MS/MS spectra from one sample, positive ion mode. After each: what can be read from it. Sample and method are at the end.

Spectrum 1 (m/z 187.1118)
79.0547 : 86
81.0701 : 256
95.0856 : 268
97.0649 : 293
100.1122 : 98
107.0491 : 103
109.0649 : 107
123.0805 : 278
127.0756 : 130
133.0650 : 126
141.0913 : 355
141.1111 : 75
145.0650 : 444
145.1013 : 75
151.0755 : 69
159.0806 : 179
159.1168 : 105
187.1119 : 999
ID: The ion is C13H15O+. Elutes at 182 s.
Annotated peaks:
  m/z 187.1119 C13H15O+ precursor
  m/z 159.1168 C12H15+ loss of CO
  m/z 159.0806 C11H11O+ loss of C2H4
  m/z 145.1013 C11H13+ loss of C2H2O
  m/z 145.0650 C10H9O+ loss of C3H6
  m/z 133.0650 C9H9O+ loss of C4H6
  m/z 109.0649 C7H9O+ loss of C6H6
  m/z 107.0491 C7H7O+ loss of C6H8
  m/z 97.0649 C6H9O+ loss of C7H6
  m/z 95.0856 C7H11+ loss of C6H4O
  m/z 81.0701 C6H9+
  m/z 79.0547 C6H7+

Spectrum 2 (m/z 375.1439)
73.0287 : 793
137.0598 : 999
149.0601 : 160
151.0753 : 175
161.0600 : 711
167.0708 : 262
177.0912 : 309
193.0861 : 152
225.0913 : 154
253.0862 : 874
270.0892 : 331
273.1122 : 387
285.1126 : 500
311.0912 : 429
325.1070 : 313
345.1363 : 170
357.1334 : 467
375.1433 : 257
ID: The ion is C20H23O7+. Elutes at 183 s.
Annotated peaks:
  m/z 375.1433 C20H23O7+ precursor
  m/z 357.1334 C20H21O6+ loss of H2O
  m/z 325.1070 C19H17O5+ loss of CH6O2
  m/z 311.0912 C18H15O5+ loss of C2H8O2
  m/z 285.1126 C17H17O4+ loss of C3H6O3
  m/z 273.1122 C16H17O4+
  m/z 270.0892 C16H14O4+•
  m/z 253.0862 C16H13O3+
  m/z 225.0913 C15H13O2+
  m/z 193.0861 C11H13O3+
  m/z 177.0912 C11H13O2+
  m/z 167.0708 C9H11O3+
  m/z 161.0600 C10H9O2+
  m/z 151.0753 C9H11O2+
  m/z 149.0601 C9H9O2+
  m/z 137.0598 C8H9O2+
  m/z 73.0287 C3H5O2+

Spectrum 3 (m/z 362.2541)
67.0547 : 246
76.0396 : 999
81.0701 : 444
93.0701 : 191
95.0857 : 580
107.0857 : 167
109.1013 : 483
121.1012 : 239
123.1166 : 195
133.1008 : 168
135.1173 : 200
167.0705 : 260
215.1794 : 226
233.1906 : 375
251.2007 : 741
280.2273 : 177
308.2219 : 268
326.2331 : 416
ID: C18H36NO6+; most likely C18H35NO6 as [M+H]+. No structure assigned. Likely class: Carboxylic acids and derivatives. Elutes at 184 s.
Annotated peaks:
  m/z 326.2331 C18H32NO4+ loss of 2 H2O
  m/z 308.2219 C18H30NO3+ loss of 3 H2O
  m/z 280.2273 C17H30NO2+ loss of CH6O4
  m/z 251.2007 C16H27O2+
  m/z 233.1906 C16H25O+
  m/z 215.1794 C16H23+
  m/z 167.0705 C9H11O3+
  m/z 135.1173 C10H15+
  m/z 133.1008 C10H13+
  m/z 123.1166 C9H15+
  m/z 121.1012 C9H13+
  m/z 109.1013 C8H13+
  m/z 107.0857 C8H11+
  m/z 95.0857 C7H11+
  m/z 93.0701 C7H9+
  m/z 81.0701 C6H9+
  m/z 76.0396 C2H6NO2+
  m/z 67.0547 C5H7+
Possible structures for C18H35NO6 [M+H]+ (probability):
  0.16 O=C(O)CNC(=O)CCCCCCCC(O)C(O)CCCCCCO (in silico)
  0.84 not listed

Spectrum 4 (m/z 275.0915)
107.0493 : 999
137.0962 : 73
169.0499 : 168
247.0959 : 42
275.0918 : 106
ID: C15H15O5+; most likely C15H14O5 as [M+H]+. No structure assigned. Elutes at 185 s.
Annotated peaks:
  m/z 275.0918 C15H15O5+ precursor
  m/z 247.0959 C14H15O4+ loss of CO
  m/z 169.0499 C8H9O4+
  m/z 107.0493 C7H7O+
Possible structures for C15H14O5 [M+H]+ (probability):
  0.30 phloretin, O=C(CCc1ccc(O)cc1)c1c(O)cc(O)cc1O
  0.70 not listed

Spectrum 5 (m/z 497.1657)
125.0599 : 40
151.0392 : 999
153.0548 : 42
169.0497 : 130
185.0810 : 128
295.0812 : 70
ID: The ion is C23H29O12+. Likely class: Tannins. Elutes at 189 s.
Annotated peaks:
  m/z 295.0812 C14H15O7+
  m/z 185.0810 C9H13O4+
  m/z 169.0497 C8H9O4+
  m/z 153.0548 C8H9O3+
  m/z 151.0392 C8H7O3+
  m/z 125.0599 C7H9O2+

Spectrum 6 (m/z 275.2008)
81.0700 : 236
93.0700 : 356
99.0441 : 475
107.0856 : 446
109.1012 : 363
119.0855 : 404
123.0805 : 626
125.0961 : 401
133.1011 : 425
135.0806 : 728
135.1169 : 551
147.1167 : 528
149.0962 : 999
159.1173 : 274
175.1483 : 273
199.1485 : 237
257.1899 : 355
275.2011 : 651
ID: The ion is C18H27O2+. Elutes at 190 s.
Annotated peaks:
  m/z 275.2011 C18H27O2+ precursor
  m/z 257.1899 C18H25O+ loss of H2O
  m/z 199.1485 C15H19+ loss of C3H8O2
  m/z 175.1483 C13H19+
  m/z 159.1173 C12H15+
  m/z 149.0962 C10H13O+
  m/z 147.1167 C11H15+
  m/z 135.1169 C10H15+
  m/z 135.0806 C9H11O+
  m/z 133.1011 C10H13+
  m/z 125.0961 C8H13O+
  m/z 119.0855 C9H11+
  m/z 109.1012 C8H13+
  m/z 107.0856 C8H11+
  m/z 99.0441 C5H7O2+
  m/z 93.0700 C7H9+
  m/z 81.0700 C6H9+

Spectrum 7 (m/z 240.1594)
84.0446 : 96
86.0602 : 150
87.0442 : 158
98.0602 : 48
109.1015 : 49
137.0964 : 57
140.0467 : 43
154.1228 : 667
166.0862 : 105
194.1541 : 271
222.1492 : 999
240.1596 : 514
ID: C13H22NO3+; most likely C13H21NO3 as [M+H]+. No structure assigned. Elutes at 195 s.
Annotated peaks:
  m/z 240.1596 C13H22NO3+ precursor
  m/z 222.1492 C13H20NO2+ loss of H2O
  m/z 194.1541 C12H20NO+ loss of CH2O2
  m/z 166.0862 C9H12NO2+ loss of C4H10O
  m/z 154.1228 C9H16NO+ loss of C4H6O2
  m/z 137.0964 C9H13O+
  m/z 109.1015 C8H13+
  m/z 98.0602 C5H8NO+
  m/z 87.0442 C4H7O2+
  m/z 86.0602 C4H8NO+
  m/z 84.0446 C4H6NO+

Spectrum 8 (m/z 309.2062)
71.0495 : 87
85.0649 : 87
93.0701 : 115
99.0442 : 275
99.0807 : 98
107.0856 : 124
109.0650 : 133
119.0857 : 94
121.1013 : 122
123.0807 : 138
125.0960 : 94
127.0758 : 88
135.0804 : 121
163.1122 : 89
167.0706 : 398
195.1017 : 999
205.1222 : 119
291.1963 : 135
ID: The ion is C18H29O4+. Elutes at 198 s.
Annotated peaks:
  m/z 291.1963 C18H27O3+ loss of H2O
  m/z 205.1222 C13H17O2+
  m/z 195.1017 C11H15O3+
  m/z 167.0706 C9H11O3+
  m/z 163.1122 C11H15O+
  m/z 135.0804 C9H11O+
  m/z 127.0758 C7H11O2+
  m/z 125.0960 C8H13O+
  m/z 121.1013 C9H13+
  m/z 119.0857 C9H11+
  m/z 109.0650 C7H9O+
  m/z 107.0856 C8H11+
  m/z 99.0807 C6H11O+
  m/z 99.0442 C5H7O2+
  m/z 93.0701 C7H9+
  m/z 85.0649 C5H9O+
  m/z 71.0495 C4H7O+

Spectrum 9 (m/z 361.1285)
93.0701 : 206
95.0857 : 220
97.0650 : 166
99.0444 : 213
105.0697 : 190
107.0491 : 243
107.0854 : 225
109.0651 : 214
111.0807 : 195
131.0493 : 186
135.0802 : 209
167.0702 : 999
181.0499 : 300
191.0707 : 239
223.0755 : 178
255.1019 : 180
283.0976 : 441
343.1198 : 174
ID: C19H21O7+; most likely C19H20O7 as [M+H]+. No structure assigned. Elutes at 199 s.
Annotated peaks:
  m/z 283.0976 C17H15O4+ loss of C2H6O3
  m/z 255.1019 C16H15O3+
  m/z 223.0755 C15H11O2+
  m/z 191.0707 C11H11O3+
  m/z 181.0499 C9H9O4+
  m/z 167.0702 C9H11O3+
  m/z 135.0802 C9H11O+
  m/z 131.0493 C9H7O+
  m/z 111.0807 C7H11O+
  m/z 109.0651 C7H9O+
  m/z 107.0854 C8H11+
  m/z 107.0491 C7H7O+
  m/z 105.0697 C8H9+
  m/z 99.0444 C5H7O2+
  m/z 97.0650 C6H9O+
  m/z 95.0857 C7H11+
  m/z 93.0701 C7H9+
Possible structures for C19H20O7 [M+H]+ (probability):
  0.15 COc1cc(C2Oc3c(OC)cc(C=O)cc3C2CO)cc(OC)c1O
  0.85 not listed

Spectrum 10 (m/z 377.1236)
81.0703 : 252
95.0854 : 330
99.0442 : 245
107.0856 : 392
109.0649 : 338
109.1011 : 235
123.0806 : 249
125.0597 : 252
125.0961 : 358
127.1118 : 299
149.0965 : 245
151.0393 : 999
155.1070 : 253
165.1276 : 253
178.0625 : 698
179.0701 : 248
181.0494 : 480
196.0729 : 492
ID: C19H21O8+; most likely C19H20O8 as [M+H]+. No structure assigned. Elutes at 200 s.
Annotated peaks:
  m/z 196.0729 C10H12O4+•
  m/z 181.0494 C9H9O4+
  m/z 179.0701 C10H11O3+
  m/z 178.0625 C10H10O3+•
  m/z 165.1276 C11H17O+
  m/z 155.1070 C9H15O2+
  m/z 151.0393 C8H7O3+
  m/z 149.0965 C10H13O+
  m/z 127.1118 C8H15O+
  m/z 125.0961 C8H13O+
  m/z 125.0597 C7H9O2+
  m/z 109.1011 C8H13+
  m/z 109.0649 C7H9O+
  m/z 107.0856 C8H11+
  m/z 99.0442 C5H7O2+
  m/z 95.0854 C7H11+
  m/z 81.0703 C6H9+

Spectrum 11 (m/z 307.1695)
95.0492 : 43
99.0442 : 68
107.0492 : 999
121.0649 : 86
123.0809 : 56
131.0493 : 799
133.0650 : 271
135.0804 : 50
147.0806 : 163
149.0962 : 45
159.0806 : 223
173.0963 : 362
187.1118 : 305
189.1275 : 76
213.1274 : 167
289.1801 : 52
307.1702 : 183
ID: The ion is C21H23O2+. Elutes at 203 s.
Annotated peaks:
  m/z 307.1702 C21H23O2+ precursor
  m/z 213.1274 C15H17O+ loss of C6H6O
  m/z 189.1275 C13H17O+
  m/z 187.1118 C13H15O+
  m/z 173.0963 C12H13O+
  m/z 159.0806 C11H11O+
  m/z 149.0962 C10H13O+
  m/z 147.0806 C10H11O+
  m/z 135.0804 C9H11O+
  m/z 133.0650 C9H9O+
  m/z 131.0493 C9H7O+
  m/z 121.0649 C8H9O+
  m/z 107.0492 C7H7O+
  m/z 99.0442 C5H7O2+
  m/z 95.0492 C6H7O+

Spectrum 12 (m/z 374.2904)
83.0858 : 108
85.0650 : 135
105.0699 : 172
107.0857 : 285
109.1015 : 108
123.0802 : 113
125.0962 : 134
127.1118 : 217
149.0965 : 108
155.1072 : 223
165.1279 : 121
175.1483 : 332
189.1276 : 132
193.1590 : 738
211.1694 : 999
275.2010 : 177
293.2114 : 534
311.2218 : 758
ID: Tentative composition C20H40NO5+. Another ion of the same compound would help confirm this. Elutes at 205 s.
Annotated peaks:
  m/z 311.2218 C18H31O4+ loss of C2H9NO
  m/z 293.2114 C18H29O3+ loss of C2H11NO2
  m/z 275.2010 C18H27O2+ loss of C2H13NO3
  m/z 211.1694 C13H23O2+
  m/z 193.1590 C13H21O+
  m/z 189.1276 C13H17O+
  m/z 175.1483 C13H19+
  m/z 165.1279 C11H17O+
  m/z 155.1072 C9H15O2+
  m/z 149.0965 C10H13O+
  m/z 127.1118 C8H15O+
  m/z 125.0962 C8H13O+
  m/z 109.1015 C8H13+
  m/z 107.0857 C8H11+
  m/z 105.0699 C8H9+
  m/z 85.0650 C5H9O+
  m/z 83.0858 C6H11+

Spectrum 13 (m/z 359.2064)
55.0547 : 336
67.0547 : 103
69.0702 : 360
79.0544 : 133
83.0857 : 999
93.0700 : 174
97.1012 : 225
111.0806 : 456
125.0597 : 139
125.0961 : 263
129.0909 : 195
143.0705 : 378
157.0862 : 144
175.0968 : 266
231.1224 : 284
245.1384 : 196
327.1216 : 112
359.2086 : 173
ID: Tentative composition C18H31O7+. Elutes at 206 s.
Annotated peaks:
  m/z 359.2086 C18H31O7+ precursor
  m/z 245.1384 C12H21O5+
  m/z 231.1224 C11H19O5+
  m/z 175.0968 C8H15O4+
  m/z 157.0862 C8H13O3+
  m/z 143.0705 C7H11O3+
  m/z 129.0909 C7H13O2+
  m/z 125.0961 C8H13O+
  m/z 125.0597 C7H9O2+
  m/z 111.0806 C7H11O+
  m/z 97.1012 C7H13+
  m/z 93.0700 C7H9+
  m/z 83.0857 C6H11+
  m/z 79.0544 C6H7+
  m/z 69.0702 C5H9+
  m/z 67.0547 C5H7+
  m/z 55.0547 C4H7+
Possible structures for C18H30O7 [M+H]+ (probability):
  0.16 9-[(8-carboxyoctanoyl)oxy]-9-oxononanoic acid, O=C(O)CCCCCCCC(=O)OC(=O)CCCCCCCC(=O)O
  0.84 not listed

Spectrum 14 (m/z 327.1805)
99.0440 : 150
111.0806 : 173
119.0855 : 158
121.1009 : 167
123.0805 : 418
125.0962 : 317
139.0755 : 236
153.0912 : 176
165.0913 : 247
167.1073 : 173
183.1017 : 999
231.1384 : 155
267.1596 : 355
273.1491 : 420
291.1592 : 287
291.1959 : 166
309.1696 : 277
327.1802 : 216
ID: The ion is C17H27O6+. Elutes at 212 s.
Annotated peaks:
  m/z 327.1802 C17H27O6+ precursor
  m/z 309.1696 C17H25O5+ loss of H2O
  m/z 291.1592 C17H23O4+ loss of 2 H2O
  m/z 273.1491 C17H21O3+ loss of 3 H2O
  m/z 267.1596 C15H23O4+ loss of C2H4O2
  m/z 231.1384 C15H19O2+ loss of C2H8O4
  m/z 183.1017 C10H15O3+
  m/z 167.1073 C10H15O2+
  m/z 165.0913 C10H13O2+
  m/z 153.0912 C9H13O2+
  m/z 139.0755 C8H11O2+
  m/z 125.0962 C8H13O+
  m/z 121.1009 C9H13+
  m/z 119.0855 C9H11+
  m/z 111.0806 C7H11O+
  m/z 99.0440 C5H7O2+

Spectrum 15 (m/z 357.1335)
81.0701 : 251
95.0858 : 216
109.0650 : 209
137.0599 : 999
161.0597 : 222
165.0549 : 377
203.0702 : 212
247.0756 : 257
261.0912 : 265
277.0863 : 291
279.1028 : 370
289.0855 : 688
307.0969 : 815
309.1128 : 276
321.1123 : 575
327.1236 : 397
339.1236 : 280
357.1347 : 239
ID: The ion is C20H21O6+. Elutes at 213 s.
Annotated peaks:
  m/z 357.1347 C20H21O6+ precursor
  m/z 339.1236 C20H19O5+ loss of H2O
  m/z 327.1236 C19H19O5+ loss of CH2O
  m/z 321.1123 C20H17O4+ loss of 2 H2O
  m/z 309.1128 C19H17O4+ loss of CH4O2
  m/z 307.0969 C19H15O4+ loss of CH6O2
  m/z 289.0855 C19H13O3+ loss of CH8O3
  m/z 279.1028 C18H15O3+ loss of C2H6O3
  m/z 277.0863 C18H13O3+ loss of C2H8O3
  m/z 261.0912 C18H13O2+ loss of C2H8O4
  m/z 247.0756 C17H11O2+
  m/z 203.0702 C12H11O3+
  m/z 165.0549 C9H9O3+
  m/z 161.0597 C10H9O2+
  m/z 137.0599 C8H9O2+
  m/z 109.0650 C7H9O+
  m/z 95.0858 C7H11+
  m/z 81.0701 C6H9+

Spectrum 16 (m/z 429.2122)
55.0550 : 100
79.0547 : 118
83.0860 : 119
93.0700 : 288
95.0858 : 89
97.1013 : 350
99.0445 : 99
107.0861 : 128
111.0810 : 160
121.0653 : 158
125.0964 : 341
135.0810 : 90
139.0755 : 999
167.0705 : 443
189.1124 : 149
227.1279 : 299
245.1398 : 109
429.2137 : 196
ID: The ion is C21H33O9+. Elutes at 214 s.
Annotated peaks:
  m/z 429.2137 C21H33O9+ precursor
  m/z 227.1279 C12H19O4+
  m/z 189.1124 C9H17O4+
  m/z 167.0705 C9H11O3+
  m/z 139.0755 C8H11O2+
  m/z 135.0810 C9H11O+
  m/z 125.0964 C8H13O+
  m/z 121.0653 C8H9O+
  m/z 111.0810 C7H11O+
  m/z 107.0861 C8H11+
  m/z 99.0445 C5H7O2+
  m/z 97.1013 C7H13+
  m/z 95.0858 C7H11+
  m/z 93.0700 C7H9+
  m/z 83.0860 C6H11+
  m/z 79.0547 C6H7+
  m/z 55.0550 C4H7+

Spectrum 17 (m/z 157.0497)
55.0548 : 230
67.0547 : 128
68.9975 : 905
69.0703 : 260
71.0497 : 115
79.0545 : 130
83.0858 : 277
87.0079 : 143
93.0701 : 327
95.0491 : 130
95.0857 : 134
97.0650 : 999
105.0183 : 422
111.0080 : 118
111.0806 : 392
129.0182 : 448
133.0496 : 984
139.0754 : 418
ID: The ion is C7H9O4+. Elutes at 214 s.
Annotated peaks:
  m/z 129.0182 C5H5O4+ loss of C2H4
  m/z 111.0080 C5H3O3+ loss of C2H6O
  m/z 105.0183 C3H5O4+ loss of C4H4
  m/z 95.0491 C6H7O+ loss of CH2O3
  m/z 87.0079 C3H3O3+ loss of C4H6O
  m/z 79.0545 C6H7+ loss of CH2O4
  m/z 71.0497 C4H7O+ loss of C3H2O3
  m/z 69.0703 C5H9+ loss of C2O4
  m/z 68.9975 C3HO2+ loss of C4H8O2
  m/z 67.0547 C5H7+ loss of C2H2O4
  m/z 55.0548 C4H7+

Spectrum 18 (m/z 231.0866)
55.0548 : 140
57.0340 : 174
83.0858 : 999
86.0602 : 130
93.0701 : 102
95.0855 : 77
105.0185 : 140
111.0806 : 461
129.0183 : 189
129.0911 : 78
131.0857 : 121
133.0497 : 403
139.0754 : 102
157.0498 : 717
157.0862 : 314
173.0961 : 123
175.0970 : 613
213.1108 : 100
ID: The ion is C10H15O6+. Elutes at 214 s.
Annotated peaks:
  m/z 175.0970 C8H15O4+ loss of C2O2
  m/z 157.0862 C8H13O3+ loss of C2H2O3
  m/z 157.0498 C7H9O4+ loss of C3H6O2
  m/z 139.0754 C8H11O2+ loss of C2H4O4
  m/z 133.0497 C5H9O4+ loss of C5H6O2
  m/z 129.0911 C7H13O2+
  m/z 129.0183 C5H5O4+
  m/z 111.0806 C7H11O+
  m/z 105.0185 C3H5O4+
  m/z 95.0855 C7H11+
  m/z 93.0701 C7H9+
  m/z 83.0858 C6H11+
  m/z 57.0340 C3H5O+
  m/z 55.0548 C4H7+

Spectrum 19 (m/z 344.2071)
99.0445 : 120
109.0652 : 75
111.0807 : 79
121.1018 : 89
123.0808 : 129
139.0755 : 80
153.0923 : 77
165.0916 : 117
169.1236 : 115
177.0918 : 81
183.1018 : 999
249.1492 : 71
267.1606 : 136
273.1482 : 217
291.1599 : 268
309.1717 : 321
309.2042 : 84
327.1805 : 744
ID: C17H30NO6+; most likely C17H26O6 as [M+NH4]+. No structure assigned. Elutes at 216 s.
Annotated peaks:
  m/z 327.1805 C17H27O6+ loss of NH3
  m/z 291.1599 C17H23O4+ loss of 2 H2O + NH3
  m/z 273.1482 C17H21O3+ loss of H9NO3
  m/z 249.1492 C15H21O3+ loss of C2H9NO3
  m/z 183.1018 C10H15O3+
  m/z 177.0918 C11H13O2+
  m/z 165.0916 C10H13O2+
  m/z 139.0755 C8H11O2+
  m/z 121.1018 C9H13+
  m/z 111.0807 C7H11O+
  m/z 109.0652 C7H9O+
  m/z 99.0445 C5H7O2+

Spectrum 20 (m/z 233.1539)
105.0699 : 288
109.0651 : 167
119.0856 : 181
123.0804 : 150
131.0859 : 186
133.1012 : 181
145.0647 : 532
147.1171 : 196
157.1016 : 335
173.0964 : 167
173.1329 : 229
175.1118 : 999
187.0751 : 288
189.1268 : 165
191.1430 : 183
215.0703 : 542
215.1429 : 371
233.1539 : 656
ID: The ion is C15H21O2+. Elutes at 217 s.
Annotated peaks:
  m/z 233.1539 C15H21O2+ precursor
  m/z 215.1429 C15H19O+ loss of H2O
  m/z 191.1430 C13H19O+ loss of C2H2O
  m/z 189.1268 C13H17O+ loss of C2H4O
  m/z 175.1118 C12H15O+ loss of C3H6O
  m/z 173.1329 C13H17+ loss of C2H4O2
  m/z 173.0964 C12H13O+ loss of C3H8O
  m/z 157.1016 C12H13+ loss of C3H8O2
  m/z 147.1171 C11H15+ loss of C4H6O2
  m/z 145.0647 C10H9O+ loss of C5H12O
  m/z 133.1012 C10H13+
  m/z 131.0859 C10H11+
  m/z 119.0856 C9H11+
  m/z 109.0651 C7H9O+
  m/z 105.0699 C8H9+

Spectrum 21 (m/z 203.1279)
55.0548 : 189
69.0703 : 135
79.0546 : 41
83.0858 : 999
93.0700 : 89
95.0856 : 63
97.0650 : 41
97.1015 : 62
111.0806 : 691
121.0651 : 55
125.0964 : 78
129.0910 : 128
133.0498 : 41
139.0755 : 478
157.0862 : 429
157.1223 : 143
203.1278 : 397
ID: The ion is C10H19O4+. Likely class: Fatty Acyls. Elutes at 219 s.
Annotated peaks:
  m/z 203.1278 C10H19O4+ precursor
  m/z 157.1223 C9H17O2+ loss of CH2O2
  m/z 157.0862 C8H13O3+ loss of C2H6O
  m/z 139.0755 C8H11O2+ loss of C2H8O2
  m/z 133.0498 C5H9O4+ loss of C5H10
  m/z 129.0910 C7H13O2+ loss of C3H6O2
  m/z 125.0964 C8H13O+ loss of C2H6O3
  m/z 121.0651 C8H9O+ loss of C2H10O3
  m/z 111.0806 C7H11O+ loss of C3H8O3
  m/z 97.1015 C7H13+
  m/z 97.0650 C6H9O+
  m/z 95.0856 C7H11+
  m/z 93.0700 C7H9+
  m/z 83.0858 C6H11+
  m/z 79.0546 C6H7+
  m/z 69.0703 C5H9+
  m/z 55.0548 C4H7+

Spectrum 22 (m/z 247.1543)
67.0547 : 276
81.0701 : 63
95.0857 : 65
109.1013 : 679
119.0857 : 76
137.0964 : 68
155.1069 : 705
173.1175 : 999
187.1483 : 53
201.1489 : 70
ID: C12H23O5+; most likely C12H22O5 as [M+H]+. No structure assigned. Elutes at 221 s.
Annotated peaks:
  m/z 201.1489 C11H21O3+ loss of CH2O2
  m/z 173.1175 C9H17O3+ loss of C3H6O2
  m/z 155.1069 C9H15O2+ loss of C3H8O3
  m/z 137.0964 C9H13O+
  m/z 119.0857 C9H11+
  m/z 109.1013 C8H13+
  m/z 95.0857 C7H11+
  m/z 81.0701 C6H9+
  m/z 67.0547 C5H7+

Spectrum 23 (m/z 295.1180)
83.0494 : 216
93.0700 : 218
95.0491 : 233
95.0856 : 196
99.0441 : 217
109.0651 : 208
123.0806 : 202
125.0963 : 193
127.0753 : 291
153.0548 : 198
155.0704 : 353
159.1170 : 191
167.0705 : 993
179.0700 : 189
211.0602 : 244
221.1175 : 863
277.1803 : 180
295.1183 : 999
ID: Tentative composition C15H19O6+. Elutes at 222 s.
Annotated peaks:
  m/z 295.1183 C15H19O6+ precursor
  m/z 221.1175 C13H17O3+ loss of C2H2O3
  m/z 211.0602 C10H11O5+ loss of C5H8O
  m/z 179.0700 C10H11O3+
  m/z 167.0705 C9H11O3+
  m/z 159.1170 C12H15+
  m/z 155.0704 C8H11O3+
  m/z 153.0548 C8H9O3+
  m/z 127.0753 C7H11O2+
  m/z 125.0963 C8H13O+
  m/z 109.0651 C7H9O+
  m/z 99.0441 C5H7O2+
  m/z 95.0856 C7H11+
  m/z 95.0491 C6H7O+
  m/z 93.0700 C7H9+
  m/z 83.0494 C5H7O+
Possible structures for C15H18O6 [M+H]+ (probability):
  0.11 Tutin, C=C(C)C1C2OC(=O)C1C1(O)C3OC3C3(CO3)C1(C)C2O
  0.04 Corianin, C=C(C)C1C2OC(=O)C1C1(O)C3OC3C3(O)COC2C31C
  0.85 not listed

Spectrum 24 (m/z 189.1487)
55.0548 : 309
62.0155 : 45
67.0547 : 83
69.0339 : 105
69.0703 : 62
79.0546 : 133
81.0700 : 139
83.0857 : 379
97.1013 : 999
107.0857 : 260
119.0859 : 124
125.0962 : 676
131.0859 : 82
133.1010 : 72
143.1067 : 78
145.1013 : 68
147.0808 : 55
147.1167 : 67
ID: C10H21O3+; most likely C10H20O3 as [M+H]+. No structure assigned. Likely class: Fatty Acyls. Elutes at 224 s.
Annotated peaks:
  m/z 143.1067 C8H15O2+ loss of C2H6O
  m/z 125.0962 C8H13O+ loss of C2H8O2
  m/z 119.0859 C9H11+ loss of CH10O3
  m/z 107.0857 C8H11+ loss of C2H10O3
  m/z 97.1013 C7H13+ loss of C3H8O3
  m/z 83.0857 C6H11+
  m/z 81.0700 C6H9+
  m/z 79.0546 C6H7+
  m/z 69.0703 C5H9+
  m/z 69.0339 C4H5O+
  m/z 67.0547 C5H7+
  m/z 55.0548 C4H7+

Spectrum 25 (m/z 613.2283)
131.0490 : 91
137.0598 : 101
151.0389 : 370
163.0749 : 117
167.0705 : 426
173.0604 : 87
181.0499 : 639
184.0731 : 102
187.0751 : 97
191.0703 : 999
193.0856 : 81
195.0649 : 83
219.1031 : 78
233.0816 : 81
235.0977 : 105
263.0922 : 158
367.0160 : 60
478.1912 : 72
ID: C32H37O12+; most likely C32H36O12 as [M+H]+. No structure assigned. Likely class: Furanoid lignans. Elutes at 226 s.
Annotated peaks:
  m/z 263.0922 C14H15O5+
  m/z 235.0977 C13H15O4+
  m/z 233.0816 C13H13O4+
  m/z 195.0649 C10H11O4+
  m/z 193.0856 C11H13O3+
  m/z 191.0703 C11H11O3+
  m/z 187.0751 C12H11O2+
  m/z 184.0731 C9H12O4+•
  m/z 181.0499 C9H9O4+
  m/z 173.0604 C11H9O2+
  m/z 167.0705 C9H11O3+
  m/z 163.0749 C10H11O2+
  m/z 151.0389 C8H7O3+
  m/z 137.0598 C8H9O2+
  m/z 131.0490 C9H7O+

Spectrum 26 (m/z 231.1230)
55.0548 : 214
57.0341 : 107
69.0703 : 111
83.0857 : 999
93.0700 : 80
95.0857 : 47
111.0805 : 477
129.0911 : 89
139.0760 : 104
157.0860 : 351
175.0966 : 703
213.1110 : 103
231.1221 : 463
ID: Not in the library, but it fragments like Suberyl glycine (O=C(O)CCCCCCC(=O)NCC(=O)O) offset by -0.9952 = +CH -N. That gives C11H18O5 ([M+H]+). The link is tentative. Elutes at 227 s.
Annotated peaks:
  m/z 231.1221 C11H19O5+ precursor
  m/z 175.0966 C8H15O4+ loss of C3H4O
  m/z 157.0860 C8H13O3+ loss of C3H6O2
  m/z 139.0760 C8H11O2+ loss of C3H8O3
  m/z 129.0911 C7H13O2+
  m/z 111.0805 C7H11O+
  m/z 95.0857 C7H11+
  m/z 93.0700 C7H9+
  m/z 83.0857 C6H11+
  m/z 69.0703 C5H9+
  m/z 55.0548 C4H7+

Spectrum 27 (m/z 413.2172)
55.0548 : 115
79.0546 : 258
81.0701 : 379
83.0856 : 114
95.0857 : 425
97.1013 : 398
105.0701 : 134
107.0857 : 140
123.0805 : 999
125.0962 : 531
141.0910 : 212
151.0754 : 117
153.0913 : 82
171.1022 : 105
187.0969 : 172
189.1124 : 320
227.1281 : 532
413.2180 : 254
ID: The ion is C21H33O8+. Another ion of the same compound would help confirm this. Elutes at 228 s.
Annotated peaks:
  m/z 413.2180 C21H33O8+ precursor
  m/z 227.1281 C12H19O4+
  m/z 189.1124 C9H17O4+
  m/z 187.0969 C9H15O4+
  m/z 171.1022 C9H15O3+
  m/z 153.0913 C9H13O2+
  m/z 151.0754 C9H11O2+
  m/z 141.0910 C8H13O2+
  m/z 125.0962 C8H13O+
  m/z 107.0857 C8H11+
  m/z 105.0701 C8H9+
  m/z 97.1013 C7H13+
  m/z 95.0857 C7H11+
  m/z 83.0856 C6H11+
  m/z 81.0701 C6H9+
  m/z 79.0546 C6H7+
  m/z 55.0548 C4H7+

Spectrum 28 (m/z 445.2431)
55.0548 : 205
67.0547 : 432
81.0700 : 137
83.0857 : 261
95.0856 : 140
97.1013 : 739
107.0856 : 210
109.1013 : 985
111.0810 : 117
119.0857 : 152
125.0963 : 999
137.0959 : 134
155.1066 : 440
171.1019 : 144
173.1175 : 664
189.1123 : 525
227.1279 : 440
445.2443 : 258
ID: C22H37O9+; most likely C22H36O9 as [M+H]+. No structure assigned. Elutes at 228 s.
Annotated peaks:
  m/z 445.2443 C22H37O9+ precursor
  m/z 227.1279 C12H19O4+
  m/z 189.1123 C9H17O4+
  m/z 173.1175 C9H17O3+
  m/z 171.1019 C9H15O3+
  m/z 155.1066 C9H15O2+
  m/z 137.0959 C9H13O+
  m/z 125.0963 C8H13O+
  m/z 119.0857 C9H11+
  m/z 111.0810 C7H11O+
  m/z 109.1013 C8H13+
  m/z 107.0856 C8H11+
  m/z 97.1013 C7H13+
  m/z 95.0856 C7H11+
  m/z 83.0857 C6H11+
  m/z 81.0700 C6H9+
  m/z 67.0547 C5H7+
  m/z 55.0548 C4H7+

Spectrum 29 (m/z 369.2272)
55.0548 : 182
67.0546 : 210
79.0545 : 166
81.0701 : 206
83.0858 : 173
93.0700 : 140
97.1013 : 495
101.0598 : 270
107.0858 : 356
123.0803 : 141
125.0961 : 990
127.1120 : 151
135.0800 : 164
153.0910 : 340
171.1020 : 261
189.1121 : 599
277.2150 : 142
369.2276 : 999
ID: The ion is C20H33O6+. Elutes at 230 s.
Annotated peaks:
  m/z 369.2276 C20H33O6+ precursor
  m/z 189.1121 C9H17O4+
  m/z 171.1020 C9H15O3+
  m/z 153.0910 C9H13O2+
  m/z 135.0800 C9H11O+
  m/z 127.1120 C8H15O+
  m/z 125.0961 C8H13O+
  m/z 107.0858 C8H11+
  m/z 101.0598 C5H9O2+
  m/z 97.1013 C7H13+
  m/z 93.0700 C7H9+
  m/z 83.0858 C6H11+
  m/z 81.0701 C6H9+
  m/z 79.0545 C6H7+
  m/z 67.0546 C5H7+
  m/z 55.0548 C4H7+

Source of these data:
Source: Homo sapiens
Mass spectrometer: Q Exactive
Study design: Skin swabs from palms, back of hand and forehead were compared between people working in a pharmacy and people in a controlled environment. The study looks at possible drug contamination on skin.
Material: skin swab
Study: Pharm vs Control Skin study
Tags: Skin, Metabolomics, Drugs
